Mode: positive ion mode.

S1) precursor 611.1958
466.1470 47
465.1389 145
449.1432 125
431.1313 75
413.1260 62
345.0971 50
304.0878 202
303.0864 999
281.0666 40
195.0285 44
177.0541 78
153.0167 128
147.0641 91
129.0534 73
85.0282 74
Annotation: Neohesperidin, COc1ccc(C2CC(=O)c3c(O)cc(OC4OC(CO)C(O)C(O)C4OC4OC(C)C(O)C(O)C4O)cc3O2)cc1O or a close isomer (C28H34O15, [M+H]+). Class: Flavonoids. Retention time: 166 s.
Structure candidates for C28H34O15 [M+H]+, most likely first: Hesperidin, COc1ccc(C2CC(=O)c3c(O)cc(OC4OC(COC5OC(C)C(O)C(O)C5O)C(O)C(O)C4O)cc3O2)cc1O (0.30) | Neohesperidin, COc1ccc(C2CC(=O)c3c(O)cc(OC4OC(CO)C(O)C(O)C4OC4OC(C)C(O)C(O)C4O)cc3O2)cc1O (0.15) | none of these (0.55)

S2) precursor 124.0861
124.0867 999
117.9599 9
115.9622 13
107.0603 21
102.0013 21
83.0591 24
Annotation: Fragment formulas: 107.0603 C6H7N2+, 83.0591 C4H7N2+. Composition C6H10N3+; not identified further. Retention time: 722 s.

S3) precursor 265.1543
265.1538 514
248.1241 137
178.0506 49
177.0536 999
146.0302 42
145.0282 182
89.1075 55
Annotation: Assigned ions: 178.0506 C9H8NO3+, 177.0536 C10H9O3+, 145.0282 C9H5O2+, 89.1075 C4H13N2+. C14H20N2O3, seen as [M+H]+; assigned to Feruloylputrescine, COc1cc(C=CC(=O)NCCCCN)ccc1O. Class: Cinnamic acids and derivatives. Retention time: 92 s.
Structure candidates for C14H20N2O3 [M+H]+, most likely first: Feruloylputrescine, COc1cc(C=CC(=O)NCCCCN)ccc1O (0.95) | none of these (0.05)

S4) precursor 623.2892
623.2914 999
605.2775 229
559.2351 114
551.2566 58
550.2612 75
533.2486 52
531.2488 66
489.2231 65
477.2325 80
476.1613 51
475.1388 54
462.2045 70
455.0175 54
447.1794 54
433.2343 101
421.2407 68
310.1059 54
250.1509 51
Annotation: Main product ions: 605.2775 C33H38FN4O6+, 559.2351 C31H32FN4O5+, 551.2566 C31H36FN2O6+, 550.2612 C32H37FNO6+. Ion C33H40FN4O7+; neutral C33H39FN4O7, RDBE 16; structure open. Retention time: 604 s.

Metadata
Source: Citrus sinensis
Mass spectrometer: maXis 4G
Study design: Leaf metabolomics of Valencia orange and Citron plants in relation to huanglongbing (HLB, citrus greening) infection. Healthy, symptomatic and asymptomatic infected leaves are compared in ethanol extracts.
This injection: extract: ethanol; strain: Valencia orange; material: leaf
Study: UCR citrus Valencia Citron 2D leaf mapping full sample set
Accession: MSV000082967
